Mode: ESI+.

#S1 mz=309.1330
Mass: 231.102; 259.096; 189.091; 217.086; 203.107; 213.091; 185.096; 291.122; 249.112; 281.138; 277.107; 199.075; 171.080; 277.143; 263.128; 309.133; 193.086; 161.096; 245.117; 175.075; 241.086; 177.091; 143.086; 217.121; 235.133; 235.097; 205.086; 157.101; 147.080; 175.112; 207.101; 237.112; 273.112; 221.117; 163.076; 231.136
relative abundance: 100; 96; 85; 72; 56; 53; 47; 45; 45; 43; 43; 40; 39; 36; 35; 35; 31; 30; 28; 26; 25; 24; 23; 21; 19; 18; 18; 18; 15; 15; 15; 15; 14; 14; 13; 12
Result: Composition C16H21O6+; not identified further. Retention time: 448 s.
Peaks: 143.086 C11H11+; 147.080 C10H11O+; 157.101 C12H13+; 161.096 C11H13O+; 163.076 C10H11O2+; 171.080 C12H11O+; 175.075 C11H11O2+; 175.112 C12H15O+; 177.091 C11H13O2+; 185.096 C13H13O+; 189.091 C12H13O2+; 193.086 C11H13O3+; 199.075 C13H11O2+; 203.107 C13H15O2+; 205.086 C12H13O3+; 207.101 C12H15O3+; 213.091 C14H13O2+ (C2H8O4 lost); 217.086 C13H13O3+ (C3H8O3 lost); 221.117 C13H17O3+ (C3H4O3 lost); 231.102 C14H15O3+ (C2H6O3 lost); 235.097 C13H15O4+ (C3H6O2 lost); 235.133 C14H19O3+ (C2H2O3 lost); 237.112 C13H17O4+ (C3H4O2 lost); 241.086 C15H13O3+ (CH8O3 lost); 245.117 C15H17O3+ (CH2O2 + H2O lost); 249.112 C14H17O4+ (C2H4O2 lost); 259.096 C15H15O4+ (CH6O2 lost); 263.128 C15H19O4+ (CH2O2 lost); 273.112 C16H17O4+ (2 H2O lost); 277.107 C15H17O5+ (CH4O lost); 281.138 C15H21O5+ (CO lost); 291.122 C16H19O5+ (H2O lost); 309.133 C16H21O6+ precursor

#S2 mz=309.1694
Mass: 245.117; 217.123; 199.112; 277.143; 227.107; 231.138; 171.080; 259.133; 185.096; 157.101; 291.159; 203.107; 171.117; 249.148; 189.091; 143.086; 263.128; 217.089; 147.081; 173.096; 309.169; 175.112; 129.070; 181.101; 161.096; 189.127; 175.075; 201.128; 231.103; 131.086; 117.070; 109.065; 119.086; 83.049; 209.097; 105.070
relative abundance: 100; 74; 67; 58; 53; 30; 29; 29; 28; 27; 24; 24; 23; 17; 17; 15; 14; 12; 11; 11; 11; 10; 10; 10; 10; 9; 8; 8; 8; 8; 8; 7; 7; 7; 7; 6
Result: Composition C17H25O5+; not identified further. Retention time: 451 s.
Peaks: 83.049 C5H7O+; 105.070 C8H9+; 109.065 C7H9O+; 117.070 C9H9+; 119.086 C9H11+; 129.070 C10H9+; 131.086 C10H11+; 143.086 C11H11+; 147.081 C10H11O+; 157.101 C12H13+; 161.096 C11H13O+; 171.117 C13H15+; 173.096 C12H13O+; 175.075 C11H11O2+; 175.112 C12H15O+; 181.101 C14H13+; 189.091 C12H13O2+; 189.127 C13H17O+; 199.112 C14H15O+; 201.128 C14H17O+; 203.107 C13H15O2+; 209.097 C15H13O+; 217.123 C14H17O2+ (C3H8O3 lost); 227.107 C15H15O2+ (C2H10O3 lost); 231.138 C15H19O2+ (C2H6O3 lost); 245.117 C15H17O3+ (C2H8O2 lost); 249.148 C15H21O3+ (C2H4O2 lost); 259.133 C16H19O3+ (CH6O2 lost); 263.128 C15H19O4+ (C2H6O lost); 277.143 C16H21O4+ (CH4O lost); 291.159 C17H23O4+ (H2O lost); 309.169 C17H25O5+ precursor

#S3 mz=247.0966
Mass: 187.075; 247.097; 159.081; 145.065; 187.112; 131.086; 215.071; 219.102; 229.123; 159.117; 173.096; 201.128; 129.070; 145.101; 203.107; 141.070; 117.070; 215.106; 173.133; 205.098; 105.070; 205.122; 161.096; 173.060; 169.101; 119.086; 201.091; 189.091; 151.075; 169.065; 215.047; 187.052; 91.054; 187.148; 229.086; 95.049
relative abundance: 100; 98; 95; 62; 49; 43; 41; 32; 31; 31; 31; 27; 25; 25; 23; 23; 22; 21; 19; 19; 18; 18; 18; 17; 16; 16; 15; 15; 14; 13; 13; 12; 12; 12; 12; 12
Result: Composition C14H15O4+; not identified further. Retention time: 450 s.
Peaks: 91.054 C7H7+; 95.049 C6H7O+; 105.070 C8H9+; 117.070 C9H9+; 119.086 C9H11+; 129.070 C10H9+; 131.086 C10H11+; 141.070 C11H9+; 145.065 C10H9O+; 145.101 C11H13+; 151.075 C9H11O2+ (C5H4O2 lost); 159.081 C11H11O+ (C3H4O3 lost); 159.117 C12H15+ (C2O4 lost); 161.096 C11H13O+ (C3H2O3 lost); 169.065 C12H9O+ (C2H6O3 lost); 169.101 C13H13+ (CH2O4 lost); 173.060 C11H9O2+ (C3H6O2 lost); 173.096 C12H13O+ (C2H2O3 lost); 187.075 C12H11O2+ (C2H4O2 lost); 189.091 C12H13O2+ (C2H2O2 lost); 201.091 C13H13O2+ (CH2O2 lost); 203.107 C13H15O2+ (CO2 lost); 215.071 C13H11O3+ (CH4O lost); 219.102 C13H15O3+ (CO lost); 229.086 C14H13O3+ (H2O lost); 247.097 C14H15O4+ precursor

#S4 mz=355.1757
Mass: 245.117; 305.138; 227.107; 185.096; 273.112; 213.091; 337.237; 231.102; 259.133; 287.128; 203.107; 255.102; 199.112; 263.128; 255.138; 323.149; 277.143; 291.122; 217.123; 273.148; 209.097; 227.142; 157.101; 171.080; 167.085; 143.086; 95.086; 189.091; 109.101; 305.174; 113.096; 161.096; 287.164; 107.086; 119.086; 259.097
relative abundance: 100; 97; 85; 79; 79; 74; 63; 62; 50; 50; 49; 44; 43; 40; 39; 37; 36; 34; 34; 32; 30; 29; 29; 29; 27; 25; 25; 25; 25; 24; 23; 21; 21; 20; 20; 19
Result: C18H27O7+; most likely C18H26O7 as [M+H]+. No structure assigned. Retention time: 455 s.
Peaks: 95.086 C7H11+; 107.086 C8H11+; 109.101 C8H13+; 113.096 C7H13O+; 119.086 C9H11+; 143.086 C11H11+; 157.101 C12H13+; 161.096 C11H13O+; 167.085 C13H11+; 171.080 C12H11O+; 185.096 C13H13O+; 189.091 C12H13O2+; 203.107 C13H15O2+; 209.097 C15H13O+; 217.123 C14H17O2+; 227.107 C15H15O2+; 227.142 C16H19O+; 245.117 C15H17O3+; 255.102 C16H15O3+; 255.138 C17H19O2+; 259.097 C15H15O4+ (C3H12O3 lost); 259.133 C16H19O3+ (C2H8O4 lost); 263.128 C15H19O4+ (C3H8O3 lost); 273.112 C16H17O4+ (C2H10O3 lost); 273.148 C17H21O3+ (CH6O4 lost); 277.143 C16H21O4+ (C2H6O3 lost); 287.128 C17H19O4+ (CH8O3 lost); 291.122 C16H19O5+ (C2H8O2 lost); 305.138 C17H21O5+ (CH6O2 lost); 323.149 C17H23O6+ (CH4O lost)

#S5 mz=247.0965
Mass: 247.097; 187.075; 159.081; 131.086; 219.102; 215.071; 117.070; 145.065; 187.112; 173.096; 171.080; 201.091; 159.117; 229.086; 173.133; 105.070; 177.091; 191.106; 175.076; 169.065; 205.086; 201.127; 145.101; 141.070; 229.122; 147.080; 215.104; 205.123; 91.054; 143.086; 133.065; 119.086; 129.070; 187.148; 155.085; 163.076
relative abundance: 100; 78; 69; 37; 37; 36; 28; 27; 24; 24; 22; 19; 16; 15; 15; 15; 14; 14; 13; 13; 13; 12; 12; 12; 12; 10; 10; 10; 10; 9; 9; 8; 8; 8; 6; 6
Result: Composition C14H15O4+; not identified further. Retention time: 443 s.
Peaks: 91.054 C7H7+; 105.070 C8H9+; 117.070 C9H9+; 119.086 C9H11+; 129.070 C10H9+; 131.086 C10H11+; 133.065 C9H9O+; 141.070 C11H9+; 143.086 C11H11+; 145.065 C10H9O+; 145.101 C11H13+; 147.080 C10H11O+; 155.085 C12H11+ (C2H4O4 lost); 159.081 C11H11O+ (C3H4O3 lost); 159.117 C12H15+ (C2O4 lost); 163.076 C10H11O2+ (C4H4O2 lost); 169.065 C12H9O+ (C2H6O3 lost); 171.080 C12H11O+ (C2H4O3 lost); 173.096 C12H13O+ (C2H2O3 lost); 175.076 C11H11O2+ (C3H4O2 lost); 177.091 C11H13O2+ (C3H2O2 lost); 187.075 C12H11O2+ (C2H4O2 lost); 191.106 C12H15O2+ (C2O2 lost); 201.091 C13H13O2+ (CH2O2 lost); 205.086 C12H13O3+ (C2H2O lost); 215.071 C13H11O3+ (CH4O lost); 219.102 C13H15O3+ (CO lost); 229.086 C14H13O3+ (H2O lost); 247.097 C14H15O4+ precursor

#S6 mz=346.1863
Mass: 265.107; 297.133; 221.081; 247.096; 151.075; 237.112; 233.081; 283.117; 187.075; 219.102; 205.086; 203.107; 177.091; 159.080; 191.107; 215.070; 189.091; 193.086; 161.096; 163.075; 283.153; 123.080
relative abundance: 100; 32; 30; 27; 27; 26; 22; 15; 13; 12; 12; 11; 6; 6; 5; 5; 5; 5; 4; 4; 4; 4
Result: C16H28NO7+; most likely C16H24O7 as [M+NH4]+. No structure assigned. Retention time: 448 s.
Peaks: 123.080 C8H11O+; 151.075 C9H11O2+; 159.080 C11H11O+; 161.096 C11H13O+; 163.075 C10H11O2+; 177.091 C11H13O2+; 187.075 C12H11O2+; 189.091 C12H13O2+; 203.107 C13H15O2+; 215.070 C13H11O3+; 219.102 C13H15O3+; 233.081 C13H13O4+; 237.112 C13H17O4+; 247.096 C14H15O4+ (C2H13NO3 lost); 265.107 C14H17O5+ (C2H11NO2 lost); 283.117 C14H19O6+ (C2H9NO lost); 297.133 C15H21O6+ (CH7NO lost)

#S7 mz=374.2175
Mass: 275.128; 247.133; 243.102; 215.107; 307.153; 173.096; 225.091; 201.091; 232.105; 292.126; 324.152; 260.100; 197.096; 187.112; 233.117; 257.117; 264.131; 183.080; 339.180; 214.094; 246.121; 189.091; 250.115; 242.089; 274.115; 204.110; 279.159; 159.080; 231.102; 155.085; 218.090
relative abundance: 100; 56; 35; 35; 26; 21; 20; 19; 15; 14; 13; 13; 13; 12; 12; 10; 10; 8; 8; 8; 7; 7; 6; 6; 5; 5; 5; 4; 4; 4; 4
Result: C18H32NO7+; most likely C18H28O7 as [M+NH4]+. No structure assigned. Retention time: 447 s.
Peaks: 155.085 C12H11+; 159.080 C11H11O+; 173.096 C12H13O+; 183.080 C13H11O+; 187.112 C13H15O+; 189.091 C12H13O2+; 197.096 C14H13O+; 201.091 C13H13O2+; 243.102 C15H15O3+; 247.133 C15H19O3+; 257.117 C16H17O3+; 275.128 C16H19O4+ (C2H13NO3 lost); 279.159 C16H23O4+ (C2H9NO3 lost); 307.153 C17H23O5+ (CH9NO2 lost); 339.180 C18H27O6+ (H2O + NH3 lost)

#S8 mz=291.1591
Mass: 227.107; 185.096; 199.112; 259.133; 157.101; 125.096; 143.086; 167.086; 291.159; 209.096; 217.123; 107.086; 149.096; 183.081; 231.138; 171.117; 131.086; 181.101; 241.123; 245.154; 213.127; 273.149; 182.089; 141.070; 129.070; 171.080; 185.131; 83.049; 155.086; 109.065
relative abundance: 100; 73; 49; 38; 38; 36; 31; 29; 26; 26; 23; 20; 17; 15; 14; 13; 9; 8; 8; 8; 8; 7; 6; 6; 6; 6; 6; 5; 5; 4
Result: Composition C17H23O4+; not identified further. Retention time: 453 s.
Peaks: 83.049 C5H7O+; 107.086 C8H11+; 109.065 C7H9O+; 125.096 C8H13O+; 129.070 C10H9+; 131.086 C10H11+; 141.070 C11H9+; 143.086 C11H11+; 149.096 C10H13O+; 155.086 C12H11+; 157.101 C12H13+; 171.080 C12H11O+; 171.117 C13H15+; 181.101 C14H13+; 185.096 C13H13O+; 199.112 C14H15O+ (C3H8O3 lost); 209.096 C15H13O+ (C2H10O3 lost); 213.127 C15H17O+ (C2H6O3 lost); 217.123 C14H17O2+ (C3H6O2 lost); 227.107 C15H15O2+ (C2H8O2 lost); 231.138 C15H19O2+ (C2H4O2 lost); 241.123 C16H17O2+ (CH6O2 lost); 245.154 C16H21O2+ (CH2O2 lost); 259.133 C16H19O3+ (CH4O lost); 273.149 C17H21O3+ (H2O lost); 291.159 C17H23O4+ precursor

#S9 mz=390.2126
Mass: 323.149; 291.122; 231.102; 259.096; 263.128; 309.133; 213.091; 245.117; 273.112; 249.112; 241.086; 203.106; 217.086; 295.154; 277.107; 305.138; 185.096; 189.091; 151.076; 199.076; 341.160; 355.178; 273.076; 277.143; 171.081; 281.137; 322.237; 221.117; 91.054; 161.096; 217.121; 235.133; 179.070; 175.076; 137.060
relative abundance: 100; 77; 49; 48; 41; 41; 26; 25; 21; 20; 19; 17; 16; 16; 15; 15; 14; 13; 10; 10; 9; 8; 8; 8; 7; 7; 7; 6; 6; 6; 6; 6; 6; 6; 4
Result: C18H32NO8+; most likely C18H28O8 as [M+NH4]+. No structure assigned. Retention time: 452 s.
Peaks: 91.054 C7H7+; 137.060 C8H9O2+; 151.076 C9H11O2+; 161.096 C11H13O+; 171.081 C12H11O+; 175.076 C11H11O2+; 179.070 C10H11O3+; 185.096 C13H13O+; 189.091 C12H13O2+; 199.076 C13H11O2+; 203.106 C13H15O2+; 213.091 C14H13O2+; 245.117 C15H17O3+; 259.096 C15H15O4+; 263.128 C15H19O4+; 273.112 C16H17O4+; 277.107 C15H17O5+; 277.143 C16H21O4+; 281.137 C15H21O5+; 291.122 C16H19O5+ (C2H13NO3 lost); 295.154 C16H23O5+ (C2H9NO3 lost); 305.138 C17H21O5+ (CH11NO3 lost); 309.133 C16H21O6+ (C2H11NO2 lost); 323.149 C17H23O6+ (CH9NO2 lost); 341.160 C17H25O7+ (CH7NO lost)

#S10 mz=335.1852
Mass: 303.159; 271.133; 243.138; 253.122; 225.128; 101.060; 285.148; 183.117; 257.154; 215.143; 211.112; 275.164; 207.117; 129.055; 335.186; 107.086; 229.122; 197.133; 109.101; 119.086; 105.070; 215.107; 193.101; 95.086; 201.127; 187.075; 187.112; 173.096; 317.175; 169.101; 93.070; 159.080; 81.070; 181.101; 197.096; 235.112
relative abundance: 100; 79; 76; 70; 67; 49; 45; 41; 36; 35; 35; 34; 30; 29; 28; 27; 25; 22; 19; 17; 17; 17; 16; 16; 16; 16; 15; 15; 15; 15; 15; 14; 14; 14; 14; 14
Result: Composition C19H27O5+; not identified further. Retention time: 449 s.
Peaks: 81.070 C6H9+; 93.070 C7H9+; 95.086 C7H11+; 101.060 C5H9O2+; 105.070 C8H9+; 107.086 C8H11+; 109.101 C8H13+; 119.086 C9H11+; 129.055 C6H9O3+; 159.080 C11H11O+; 169.101 C13H13+; 173.096 C12H13O+; 181.101 C14H13+; 183.117 C14H15+; 187.075 C12H11O2+; 187.112 C13H15O+; 197.133 C15H17+; 201.127 C14H17O+; 207.117 C16H15+; 215.107 C14H15O2+; 215.143 C15H19O+; 225.128 C16H17O+; 229.122 C15H17O2+; 235.112 C17H15O+; 243.138 C16H19O2+ (C3H8O3 lost); 253.122 C17H17O2+ (C2H10O3 lost); 257.154 C17H21O2+ (C2H6O3 lost); 271.133 C17H19O3+ (C2H8O2 lost); 275.164 C17H23O3+ (C2H4O2 lost); 285.148 C18H21O3+ (CH6O2 lost); 303.159 C18H23O4+ (CH4O lost); 317.175 C19H25O4+ (H2O lost); 335.186 C19H27O5+ precursor

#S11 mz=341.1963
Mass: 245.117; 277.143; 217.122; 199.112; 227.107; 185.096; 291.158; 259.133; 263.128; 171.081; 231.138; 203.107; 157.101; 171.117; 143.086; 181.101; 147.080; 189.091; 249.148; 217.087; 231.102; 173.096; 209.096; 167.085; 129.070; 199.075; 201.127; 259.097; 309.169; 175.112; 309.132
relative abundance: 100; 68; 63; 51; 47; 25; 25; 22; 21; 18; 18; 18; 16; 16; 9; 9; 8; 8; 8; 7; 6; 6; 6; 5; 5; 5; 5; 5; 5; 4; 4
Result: C18H29O6+; most likely C18H28O6 as [M+H]+. No structure assigned. Retention time: 450 s.
Peaks: 129.070 C10H9+; 143.086 C11H11+; 147.080 C10H11O+; 157.101 C12H13+; 167.085 C13H11+; 171.081 C12H11O+; 171.117 C13H15+; 173.096 C12H13O+; 175.112 C12H15O+; 181.101 C14H13+; 185.096 C13H13O+; 209.096 C15H13O+; 227.107 C15H15O2+; 231.138 C15H19O2+; 245.117 C15H17O3+ (C3H12O3 lost); 249.148 C15H21O3+ (C3H8O3 lost); 259.133 C16H19O3+ (C2H10O3 lost); 263.128 C15H19O4+ (C3H10O2 lost); 277.143 C16H21O4+ (C2H8O2 lost); 291.158 C17H23O4+ (CH6O2 lost); 309.169 C17H25O5+ (CH4O lost)

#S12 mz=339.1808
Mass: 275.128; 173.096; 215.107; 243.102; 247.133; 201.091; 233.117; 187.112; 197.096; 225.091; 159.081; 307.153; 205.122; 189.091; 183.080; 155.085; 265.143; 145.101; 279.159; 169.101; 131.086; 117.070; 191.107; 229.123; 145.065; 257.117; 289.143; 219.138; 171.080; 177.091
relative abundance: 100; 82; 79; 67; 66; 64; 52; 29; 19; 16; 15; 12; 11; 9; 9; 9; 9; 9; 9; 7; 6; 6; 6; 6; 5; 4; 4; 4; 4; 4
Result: C18H27O6+; most likely C18H26O6 as [M+H]+. No structure assigned. Retention time: 454 s.
Peaks: 117.070 C9H9+; 131.086 C10H11+; 145.065 C10H9O+; 145.101 C11H13+; 155.085 C12H11+; 159.081 C11H11O+; 169.101 C13H13+; 171.080 C12H11O+; 173.096 C12H13O+; 177.091 C11H13O2+; 183.080 C13H11O+; 187.112 C13H15O+; 189.091 C12H13O2+; 191.107 C12H15O2+; 205.122 C13H17O2+; 219.138 C14H19O2+; 225.091 C15H13O2+; 229.123 C15H17O2+; 233.117 C14H17O3+; 243.102 C15H15O3+ (C3H12O3 lost); 247.133 C15H19O3+ (C3H8O3 lost); 257.117 C16H17O3+ (C2H10O3 lost); 265.143 C15H21O4+ (C3H6O2 lost); 275.128 C16H19O4+ (C2H8O2 lost); 279.159 C16H23O4+ (C2H4O2 lost); 289.143 C17H21O4+ (CH6O2 lost); 307.153 C17H23O5+ (CH4O lost)

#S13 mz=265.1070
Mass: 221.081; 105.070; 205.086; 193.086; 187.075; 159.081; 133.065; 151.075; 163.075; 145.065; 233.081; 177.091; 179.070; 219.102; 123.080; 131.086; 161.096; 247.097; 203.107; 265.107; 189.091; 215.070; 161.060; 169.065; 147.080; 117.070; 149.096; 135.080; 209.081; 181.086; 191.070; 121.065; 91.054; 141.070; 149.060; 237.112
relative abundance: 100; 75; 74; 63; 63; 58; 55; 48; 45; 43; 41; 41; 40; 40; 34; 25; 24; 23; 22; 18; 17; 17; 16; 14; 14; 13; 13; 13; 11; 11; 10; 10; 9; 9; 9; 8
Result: Composition C14H17O5+; not identified further. Retention time: 449 s.
Peaks: 91.054 C7H7+; 105.070 C8H9+; 117.070 C9H9+; 121.065 C8H9O+; 123.080 C8H11O+; 131.086 C10H11+; 133.065 C9H9O+; 135.080 C9H11O+; 141.070 C11H9+; 145.065 C10H9O+; 147.080 C10H11O+; 149.060 C9H9O2+; 149.096 C10H13O+; 151.075 C9H11O2+; 159.081 C11H11O+; 161.060 C10H9O2+; 161.096 C11H13O+; 163.075 C10H11O2+; 169.065 C12H9O+ (C2H8O4 lost); 177.091 C11H13O2+ (C3H4O3 lost); 179.070 C10H11O3+ (C4H6O2 lost); 181.086 C10H13O3+ (C4H4O2 lost); 187.075 C12H11O2+ (C2H6O3 lost); 189.091 C12H13O2+ (C2H4O3 lost); 191.070 C11H11O3+ (C3H6O2 lost); 193.086 C11H13O3+ (C3H4O2 lost); 203.107 C13H15O2+ (CH2O3 lost); 205.086 C12H13O3+ (C2H4O2 lost); 209.081 C11H13O4+ (C3H4O lost); 215.070 C13H11O3+ (CH6O2 lost); 219.102 C13H15O3+ (CH2O2 lost); 221.081 C12H13O4+ (C2H4O lost); 233.081 C13H13O4+ (CH4O lost); 237.112 C13H17O4+ (CO lost); 247.097 C14H15O4+ (H2O lost); 265.107 C14H17O5+ precursor

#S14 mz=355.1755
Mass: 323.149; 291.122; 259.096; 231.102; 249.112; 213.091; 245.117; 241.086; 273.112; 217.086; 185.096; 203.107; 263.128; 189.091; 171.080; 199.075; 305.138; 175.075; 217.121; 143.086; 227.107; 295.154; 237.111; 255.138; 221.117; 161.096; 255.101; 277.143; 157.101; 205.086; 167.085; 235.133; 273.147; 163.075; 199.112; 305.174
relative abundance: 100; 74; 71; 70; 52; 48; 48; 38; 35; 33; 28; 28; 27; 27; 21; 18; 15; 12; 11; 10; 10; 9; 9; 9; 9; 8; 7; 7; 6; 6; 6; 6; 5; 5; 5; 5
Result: C18H27O7+; most likely C18H26O7 as [M+H]+. No structure assigned. Retention time: 448 s.
Peaks: 143.086 C11H11+; 157.101 C12H13+; 161.096 C11H13O+; 163.075 C10H11O2+; 167.085 C13H11+; 171.080 C12H11O+; 175.075 C11H11O2+; 185.096 C13H13O+; 189.091 C12H13O2+; 203.107 C13H15O2+; 205.086 C12H13O3+; 221.117 C13H17O3+; 227.107 C15H15O2+; 235.133 C14H19O3+; 241.086 C15H13O3+; 245.117 C15H17O3+; 249.112 C14H17O4+; 255.101 C16H15O3+; 255.138 C17H19O2+; 259.096 C15H15O4+ (C3H12O3 lost); 263.128 C15H19O4+ (C3H8O3 lost); 273.112 C16H17O4+ (C2H10O3 lost); 277.143 C16H21O4+ (C2H6O3 lost); 291.122 C16H19O5+ (C2H8O2 lost); 295.154 C16H23O5+ (C2H4O2 lost); 305.138 C17H21O5+ (CH6O2 lost); 323.149 C17H23O6+ (CH4O lost)

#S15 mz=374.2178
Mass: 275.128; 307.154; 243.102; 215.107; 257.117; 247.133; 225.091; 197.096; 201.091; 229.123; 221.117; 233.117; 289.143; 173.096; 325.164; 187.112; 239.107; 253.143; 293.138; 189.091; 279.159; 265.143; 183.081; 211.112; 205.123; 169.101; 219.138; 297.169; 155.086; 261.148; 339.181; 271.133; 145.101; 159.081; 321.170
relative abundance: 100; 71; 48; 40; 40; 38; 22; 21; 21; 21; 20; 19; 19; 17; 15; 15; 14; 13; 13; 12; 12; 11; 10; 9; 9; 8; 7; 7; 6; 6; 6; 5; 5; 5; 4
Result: C18H32NO7+; most likely C18H28O7 as [M+NH4]+. No structure assigned. Retention time: 453 s.
Peaks: 145.101 C11H13+; 155.086 C12H11+; 159.081 C11H11O+; 169.101 C13H13+; 173.096 C12H13O+; 183.081 C13H11O+; 187.112 C13H15O+; 189.091 C12H13O2+; 197.096 C14H13O+; 201.091 C13H13O2+; 205.123 C13H17O2+; 211.112 C15H15O+; 229.123 C15H17O2+; 243.102 C15H15O3+; 247.133 C15H19O3+; 253.143 C14H21O4+; 257.117 C16H17O3+; 261.148 C16H21O3+; 265.143 C15H21O4+; 271.133 C17H19O3+; 275.128 C16H19O4+ (C2H13NO3 lost); 279.159 C16H23O4+ (C2H9NO3 lost); 289.143 C17H21O4+ (CH11NO3 lost); 293.138 C16H21O5+ (C2H11NO2 lost); 297.169 C16H25O5+ (C2H7NO2 lost); 307.154 C17H23O5+ (CH9NO2 lost); 321.170 C18H25O5+ (2 H2O + NH3 lost); 325.164 C17H25O6+ (CH7NO lost); 339.181 C18H27O6+ (H2O + NH3 lost)

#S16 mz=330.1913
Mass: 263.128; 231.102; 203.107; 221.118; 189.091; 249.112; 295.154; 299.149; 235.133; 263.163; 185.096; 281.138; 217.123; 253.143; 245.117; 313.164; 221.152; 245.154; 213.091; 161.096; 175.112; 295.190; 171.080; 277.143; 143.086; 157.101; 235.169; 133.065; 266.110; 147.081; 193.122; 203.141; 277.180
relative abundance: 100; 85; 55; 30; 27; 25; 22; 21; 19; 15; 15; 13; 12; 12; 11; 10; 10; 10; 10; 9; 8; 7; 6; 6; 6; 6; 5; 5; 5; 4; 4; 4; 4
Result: C16H28NO6+; most likely C16H24O6 as [M+NH4]+. No structure assigned. Retention time: 454 s.
Peaks: 133.065 C9H9O+; 143.086 C11H11+; 147.081 C10H11O+; 157.101 C12H13+; 161.096 C11H13O+; 171.080 C12H11O+; 175.112 C12H15O+; 185.096 C13H13O+; 193.122 C12H17O2+; 203.107 C13H15O2+; 213.091 C14H13O2+; 217.123 C14H17O2+; 221.118 C13H17O3+; 231.102 C14H15O3+ (C2H13NO3 lost); 235.133 C14H19O3+ (C2H9NO3 lost); 235.169 C15H23O2+ (CH5NO4 lost); 245.117 C15H17O3+ (CH11NO3 lost); 249.112 C14H17O4+ (C2H11NO2 lost); 253.143 C14H21O4+ (C2H7NO2 lost); 263.128 C15H19O4+ (CH9NO2 lost); 277.143 C16H21O4+ (2 H2O + NH3 lost); 281.138 C15H21O5+ (CH7NO lost); 295.154 C16H23O5+ (H2O + NH3 lost); 299.149 C15H23O6+ (CH5N lost); 313.164 C16H25O6+ (NH3 lost)

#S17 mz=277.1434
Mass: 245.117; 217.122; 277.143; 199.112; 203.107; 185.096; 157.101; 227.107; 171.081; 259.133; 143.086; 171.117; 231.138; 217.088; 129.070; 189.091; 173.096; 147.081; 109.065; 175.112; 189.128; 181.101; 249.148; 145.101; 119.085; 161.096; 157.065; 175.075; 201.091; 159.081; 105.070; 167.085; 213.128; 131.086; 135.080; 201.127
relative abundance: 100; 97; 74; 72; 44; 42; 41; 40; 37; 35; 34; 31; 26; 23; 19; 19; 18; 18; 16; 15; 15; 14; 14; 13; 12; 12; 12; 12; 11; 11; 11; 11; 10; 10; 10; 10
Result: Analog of Psilostachyin B (C=C1C(=O)OC2C1CCC(C)=C1CCC(=O)OC12C); mass difference +14.0157, +CH2. Formula C16H20O4, [M+H]+. The link is tentative. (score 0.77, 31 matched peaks) May be an in-source fragment of S11. Retention time: 451 s.
Peaks: 105.070 C8H9+; 109.065 C7H9O+; 119.085 C9H11+; 129.070 C10H9+; 131.086 C10H11+; 143.086 C11H11+; 145.101 C11H13+; 147.081 C10H11O+; 157.101 C12H13+; 159.081 C11H11O+; 161.096 C11H13O+; 171.117 C13H15+; 175.075 C11H11O2+; 175.112 C12H15O+; 181.101 C14H13+ (C2H8O4 lost); 185.096 C13H13O+ (C3H8O3 lost); 189.091 C12H13O2+ (C4H8O2 lost); 189.128 C13H17O+ (C3H4O3 lost); 199.112 C14H15O+ (C2H6O3 lost); 201.091 C13H13O2+ (C3H8O2 lost); 201.127 C14H17O+ (C2H4O3 lost); 203.107 C13H15O2+ (C3H6O2 lost); 213.128 C15H17O+ (CH2O2 + H2O lost); 217.122 C14H17O2+ (C2H4O2 lost); 227.107 C15H15O2+ (CH6O2 lost); 231.138 C15H19O2+ (CH2O2 lost); 245.117 C15H17O3+ (CH4O lost); 259.133 C16H19O3+ (H2O lost); 277.143 C16H21O4+ precursor

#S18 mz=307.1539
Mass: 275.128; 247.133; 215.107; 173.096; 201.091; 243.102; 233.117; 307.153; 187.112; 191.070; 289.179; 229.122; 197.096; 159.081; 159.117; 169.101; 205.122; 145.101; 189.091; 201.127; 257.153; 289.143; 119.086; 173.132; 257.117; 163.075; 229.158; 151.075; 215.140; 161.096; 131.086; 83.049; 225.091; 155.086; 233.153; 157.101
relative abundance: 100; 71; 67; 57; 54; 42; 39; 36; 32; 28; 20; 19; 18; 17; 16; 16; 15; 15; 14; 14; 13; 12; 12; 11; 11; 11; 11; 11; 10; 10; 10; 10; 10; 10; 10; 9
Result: Composition C17H23O5+; not identified further. Retention time: 455 s.
Peaks: 83.049 C5H7O+; 119.086 C9H11+; 131.086 C10H11+; 145.101 C11H13+; 151.075 C9H11O2+; 155.086 C12H11+; 157.101 C12H13+; 159.081 C11H11O+; 159.117 C12H15+; 161.096 C11H13O+; 163.075 C10H11O2+; 169.101 C13H13+; 173.096 C12H13O+; 173.132 C13H17+; 187.112 C13H15O+; 189.091 C12H13O2+; 191.070 C11H11O3+; 197.096 C14H13O+; 201.091 C13H13O2+; 201.127 C14H17O+; 205.122 C13H17O2+; 215.107 C14H15O2+ (C3H8O3 lost); 225.091 C15H13O2+ (C2H10O3 lost); 229.122 C15H17O2+ (C2H6O3 lost); 229.158 C16H21O+ (CH2O4 lost); 233.117 C14H17O3+ (C3H6O2 lost); 233.153 C15H21O2+ (C2H2O3 lost); 243.102 C15H15O3+ (C2H8O2 lost); 247.133 C15H19O3+ (C2H4O2 lost); 257.117 C16H17O3+ (CH6O2 lost); 275.128 C16H19O4+ (CH4O lost); 289.143 C17H21O4+ (H2O lost); 307.153 C17H23O5+ precursor

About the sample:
Source given for the study: environmental samples
Mass spectrometer: Q Exactive
Preparation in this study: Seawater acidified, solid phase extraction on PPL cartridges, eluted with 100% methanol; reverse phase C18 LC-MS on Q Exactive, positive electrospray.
Extract: solid phase extraction (PPL), methanol
Method: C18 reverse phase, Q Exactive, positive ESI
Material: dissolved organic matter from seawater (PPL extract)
Dataset: Lab ETNP 2017 and 2018
Tags: DOM, marine metabolomes
